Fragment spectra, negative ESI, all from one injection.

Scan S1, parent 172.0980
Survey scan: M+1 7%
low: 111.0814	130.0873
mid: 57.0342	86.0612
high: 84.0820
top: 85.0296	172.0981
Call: Ion C8H14NO3-, likely [M-H]- of C8H15NO3; structure open. Estimated probability 0.99. RT = 961 s CE 37.
Possible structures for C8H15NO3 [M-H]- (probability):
- CC(C)(C(=O)O)N1CCOCC1, p=0.33
- other, p=0.67
Peaks:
- m/z 172.0981 C8H14NO3- precursor
- m/z 86.0612 C4H8NO-
- m/z 85.0296 C4H5O2-
- m/z 84.0820 C5H10N-
- m/z 57.0342 C3H5O-

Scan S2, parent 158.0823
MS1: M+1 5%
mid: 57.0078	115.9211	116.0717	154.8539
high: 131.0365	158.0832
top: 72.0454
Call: Ion C7H12NO3-, likely [M-H]- of C7H13NO3; structure open. Estimated probability 0.97. RT = 963 s CE 37.
Possible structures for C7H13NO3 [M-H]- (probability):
- 3-[acetyl(methyl)amino]butanoic acid, CC(=O)N(C)C(C)CC(=O)O, p=0.06
- 3-[acetyl(methyl)amino]-2-methylpropanoic acid, CC(=O)N(C)CC(C)C(=O)O, p=0.05
- 4-[acetyl(methyl)amino]butanoic acid, CC(=O)N(C)CCCC(=O)O, p=0.03
- other, p=0.86
Peaks:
- m/z 158.0832 C7H12NO3- precursor
- m/z 116.0717 C5H10NO2-
- m/z 72.0454 C3H6NO-

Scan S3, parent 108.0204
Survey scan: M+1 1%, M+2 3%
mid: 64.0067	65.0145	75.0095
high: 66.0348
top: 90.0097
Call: Ion C4H2N3O-, likely [M-H]- of C4H3N3O; structure open. Estimated probability 0.98. RT = 937 s CE 37.
Possible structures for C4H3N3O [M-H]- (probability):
- 2-[amino(hydroxy)methylidene]propanedinitrile, N#CC(C#N)=C(N)O, p=0.20
- N#CCC(C#N)=NO (in silico), p=0.11
- 2-[(hydroxyamino)methylidene]propanedinitrile, N#CC(C#N)=CNO, p=0.07
- other, p=0.62
Peaks:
- m/z 90.0097 C4N3-
- m/z 65.0145 C3HN2-
- m/z 64.0067 C3N2-•

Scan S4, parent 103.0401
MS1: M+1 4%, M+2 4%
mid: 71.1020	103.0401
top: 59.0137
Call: Ion formula C4H7O3-; adduct and structure open. Estimated probability 1.00. RT = 931 s CE 37.
Peaks:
- m/z 103.0401 C4H7O3- precursor
- m/z 59.0137 C2H3O2-

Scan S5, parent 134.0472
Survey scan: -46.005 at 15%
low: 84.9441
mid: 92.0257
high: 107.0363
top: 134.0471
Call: Ion formula C5H4N5-; adduct and structure open. Estimated probability 1.00. RT = 974 s CE 37.
Peaks:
- m/z 134.0471 C5H4N5- precursor
- m/z 107.0363 C4H3N4-
- m/z 92.0257 C4H2N3-

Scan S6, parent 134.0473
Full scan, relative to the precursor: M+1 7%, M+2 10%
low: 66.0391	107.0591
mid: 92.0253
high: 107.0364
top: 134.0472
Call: Ion formula C5H4N5-; adduct and structure open. Estimated probability 1.00. RT = 950 s CE 37.
Peaks:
- m/z 134.0472 C5H4N5- precursor
- m/z 107.0364 C4H3N4-
- m/z 92.0253 C4H2N3-

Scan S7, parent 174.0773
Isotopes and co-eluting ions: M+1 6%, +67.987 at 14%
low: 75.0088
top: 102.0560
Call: Ion C7H12NO4-, likely [M-H]- of C7H13NO4; structure open. Class: Carboxylic acids and derivatives. Estimated probability 0.98. RT = 933 s CE 37.
Peaks:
- m/z 102.0560 C4H8NO2-
- m/z 75.0088 C2H3O3-

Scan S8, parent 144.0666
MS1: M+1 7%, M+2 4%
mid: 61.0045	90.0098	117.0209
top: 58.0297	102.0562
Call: Ion C6H10NO3-, likely [M-H]- of C6H11NO3; structure open. Class: Carboxylic acids and derivatives. Estimated probability 0.99. RT = 962 s CE 37.
Possible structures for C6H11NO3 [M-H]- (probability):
- 4-acetamidobutanoate, CC(=O)NCCCC(=O)O, p=0.31
- 3-acetamidobutanoic acid, CC(=O)NC(C)CC(=O)O, p=0.12
- 2-acetamidobutanoic acid, CCC(NC(C)=O)C(=O)O, p=0.06
- other, p=0.51
Peaks:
- m/z 102.0562 C4H8NO2-
- m/z 58.0297 C2H4NO-

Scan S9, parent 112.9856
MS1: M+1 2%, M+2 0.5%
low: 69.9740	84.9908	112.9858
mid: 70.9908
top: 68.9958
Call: Ion formula C2F3O2-; adduct and structure open. May be an in-source fragment. Estimated probability 1.00. RT = 943 s CE 37.
Peaks:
- m/z 112.9858 C2F3O2- precursor
- m/z 84.9908 CF3O-
- m/z 68.9958 CF3-

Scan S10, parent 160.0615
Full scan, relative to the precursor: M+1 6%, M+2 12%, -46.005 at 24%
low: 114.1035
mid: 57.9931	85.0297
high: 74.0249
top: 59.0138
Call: Ion formula C6H10NO4-; adduct and structure open. Estimated probability 1.00. RT = 910 s CE 37.
Peaks:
- m/z 85.0297 C4H5O2-
- m/z 74.0249 C2H4NO2-
- m/z 59.0138 C2H3O2-
- m/z 57.9931 CNO2-

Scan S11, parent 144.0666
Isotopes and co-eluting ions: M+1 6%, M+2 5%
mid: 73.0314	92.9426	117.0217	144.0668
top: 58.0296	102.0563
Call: Ion C6H10NO3-, likely [M-H]- of C6H11NO3; structure open. Estimated probability 0.99. RT = 938 s CE 37.
Possible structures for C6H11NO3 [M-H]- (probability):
- 4-acetamidobutanoate, CC(=O)NCCCC(=O)O, p=0.31
- 3-acetamidobutanoic acid, CC(=O)NC(C)CC(=O)O, p=0.12
- 2-acetamidobutanoic acid, CCC(NC(C)=O)C(=O)O, p=0.06
- other, p=0.51
Peaks:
- m/z 144.0668 C6H10NO3- precursor
- m/z 102.0563 C4H8NO2-
- m/z 58.0296 C2H4NO-

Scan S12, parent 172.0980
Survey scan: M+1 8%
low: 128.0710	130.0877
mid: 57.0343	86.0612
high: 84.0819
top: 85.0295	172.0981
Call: Ion C8H14NO3-, likely [M-H]- of C8H15NO3; structure open. Estimated probability 0.99. RT = 912 s CE 37.
Possible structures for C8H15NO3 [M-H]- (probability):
- CC(C)(C(=O)O)N1CCOCC1, p=0.33
- other, p=0.67
Peaks:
- m/z 172.0981 C8H14NO3- precursor
- m/z 86.0612 C4H8NO-
- m/z 85.0295 C4H5O2-
- m/z 84.0819 C5H10N-
- m/z 57.0343 C3H5O-

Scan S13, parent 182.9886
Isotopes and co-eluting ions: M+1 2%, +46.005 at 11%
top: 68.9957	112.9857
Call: Ion formula C3HF6O2-; adduct and structure open. Estimated probability 0.94. RT = 969 s CE 37.
Peaks:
- m/z 112.9857 C2F3O2-
- m/z 68.9957 CF3-

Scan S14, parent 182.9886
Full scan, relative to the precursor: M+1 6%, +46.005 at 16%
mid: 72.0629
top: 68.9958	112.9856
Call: Ion formula C3HF6O2-; adduct and structure open. Estimated probability 0.91. RT = 919 s CE 37.
Peaks:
- m/z 112.9856 C2F3O2-
- m/z 68.9958 CF3-

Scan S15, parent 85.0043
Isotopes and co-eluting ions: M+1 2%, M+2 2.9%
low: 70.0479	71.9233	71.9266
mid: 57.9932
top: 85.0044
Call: Ion C2HN2O2-, likely [M-H]- of C2H2N2O2; structure open. Estimated probability 0.93. RT = 916 s CE 37.
Peaks:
- m/z 85.0044 C2HN2O2- precursor
- m/z 57.9932 CNO2-

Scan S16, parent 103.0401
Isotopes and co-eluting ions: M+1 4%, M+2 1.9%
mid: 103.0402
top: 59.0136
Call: Ion formula C4H7O3-; adduct and structure open. Estimated probability 1.00. RT = 980 s CE 37.
Peaks:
- m/z 103.0402 C4H7O3- precursor
- m/z 59.0136 C2H3O2-

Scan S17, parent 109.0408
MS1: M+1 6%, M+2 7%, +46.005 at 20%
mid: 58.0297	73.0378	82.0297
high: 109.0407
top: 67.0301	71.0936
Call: Ion C5H5N2O-, likely [M-H]- of C5H6N2O; structure open. Estimated probability 0.98. RT = 934 s CE 37.
Possible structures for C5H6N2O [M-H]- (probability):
- 1-Acetylimidazole, CC(=O)n1ccnc1, p=0.34
- N-[(Z)-2-cyanoethenyl]acetamide, CC(=O)NC=CC#N, p=0.05
- other, p=0.61
Peaks:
- m/z 109.0407 C5H5N2O- precursor
- m/z 82.0297 C4H4NO-
- m/z 67.0301 C3H3N2-

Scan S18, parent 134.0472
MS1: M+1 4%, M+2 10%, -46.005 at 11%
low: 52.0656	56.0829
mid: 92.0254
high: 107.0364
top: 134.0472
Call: Ion formula C5H4N5-; adduct and structure open. Estimated probability 1.00. RT = 925 s CE 37.
Peaks:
- m/z 134.0472 C5H4N5- precursor
- m/z 107.0364 C4H3N4-
- m/z 92.0254 C4H2N3-

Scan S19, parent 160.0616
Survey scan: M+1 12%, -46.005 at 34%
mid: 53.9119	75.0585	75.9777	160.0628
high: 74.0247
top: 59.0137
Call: Ion formula C6H10NO4-; adduct and structure open. Estimated probability 0.99. RT = 935 s CE 37.
Peaks:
- m/z 160.0628 C6H10NO4- precursor
- m/z 74.0247 C2H4NO2-
- m/z 59.0137 C2H3O2-

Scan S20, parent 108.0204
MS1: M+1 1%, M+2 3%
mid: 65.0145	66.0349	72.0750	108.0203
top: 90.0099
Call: Ion C4H2N3O-, likely [M-H]- of C4H3N3O; structure open. Estimated probability 0.98. RT = 962 s CE 37.
Possible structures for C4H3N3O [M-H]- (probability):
- 2-[amino(hydroxy)methylidene]propanedinitrile, N#CC(C#N)=C(N)O, p=0.20
- N#CCC(C#N)=NO (in silico), p=0.11
- 2-[(hydroxyamino)methylidene]propanedinitrile, N#CC(C#N)=CNO, p=0.07
- other, p=0.62
Peaks:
- m/z 108.0203 C4H2N3O- precursor
- m/z 90.0099 C4N3-
- m/z 65.0145 C3HN2-

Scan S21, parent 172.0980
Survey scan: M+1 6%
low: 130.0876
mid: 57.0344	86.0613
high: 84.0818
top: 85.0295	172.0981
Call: Ion C8H14NO3-, likely [M-H]- of C8H15NO3; structure open. Estimated probability 0.99. RT = 937 s CE 37.
Possible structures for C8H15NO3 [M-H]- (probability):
- CC(C)(C(=O)O)N1CCOCC1, p=0.33
- other, p=0.67
Peaks:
- m/z 172.0981 C8H14NO3- precursor
- m/z 86.0613 C4H8NO-
- m/z 85.0295 C4H5O2-
- m/z 84.0818 C5H10N-
- m/z 57.0344 C3H5O-

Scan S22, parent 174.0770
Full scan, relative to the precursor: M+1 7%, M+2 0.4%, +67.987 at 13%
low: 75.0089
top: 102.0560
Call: Ion C7H12NO4-, likely [M-H]- of C7H13NO4; structure open. Class: Carboxylic acids and derivatives. Estimated probability 0.98. RT = 958 s CE 37.
Peaks:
- m/z 102.0560 C4H8NO2-
- m/z 75.0089 C2H3O3-

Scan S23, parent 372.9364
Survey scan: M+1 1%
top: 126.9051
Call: Unknown. RT = 943 s CE 37.

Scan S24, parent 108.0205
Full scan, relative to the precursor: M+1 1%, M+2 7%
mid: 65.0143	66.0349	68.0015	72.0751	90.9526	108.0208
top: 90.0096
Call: Ion C4H2N3O-, likely [M-H]- of C4H3N3O; structure open. Estimated probability 0.97. RT = 913 s CE 37.
Possible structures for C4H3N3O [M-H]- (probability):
- 2-[amino(hydroxy)methylidene]propanedinitrile, N#CC(C#N)=C(N)O, p=0.20
- N#CCC(C#N)=NO (in silico), p=0.11
- 2-[(hydroxyamino)methylidene]propanedinitrile, N#CC(C#N)=CNO, p=0.07
- other, p=0.62
Peaks:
- m/z 108.0208 C4H2N3O- precursor
- m/z 90.0096 C4N3-
- m/z 68.0015 C2N2O-•
- m/z 65.0143 C3HN2-

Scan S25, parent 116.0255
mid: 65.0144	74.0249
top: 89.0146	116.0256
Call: Ion C6H2N3-, likely [M-H]- of C6H3N3; structure open. Estimated probability 0.99. RT = 940 s CE 37.
Possible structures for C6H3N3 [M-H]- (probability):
- prop-1-ene-1,1,3-tricarbonitrile, N#CCC=C(C#N)C#N, p=0.11
- 1H-pyrrole-3,4-dicarbonitrile, N#Cc1c[nH]cc1C#N, p=0.04
- 1H-pyrrole-2,3-dicarbonitrile, N#Cc1cc[nH]c1C#N, p=0.03
- other, p=0.82

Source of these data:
Sample origin: Mus musculus
Acquired on: Thermo Q Exactive Plus Orbitrap
Study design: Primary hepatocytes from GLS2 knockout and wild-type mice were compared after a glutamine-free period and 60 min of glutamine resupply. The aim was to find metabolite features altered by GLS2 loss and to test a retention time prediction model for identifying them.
Sample: material: primary hepatocytes; treatment: 5 mM glutamine resupply after glutamine-free medium; genotype: GLS2 knockout; time: 60 min after glutamine; chromatography: Other; HILICpak VT50 2D column (150 mm x 2.0 mm, 5 µm particle size, Shodex, Japan)
Project: GLS2KO vs WT mouse hepatocytes
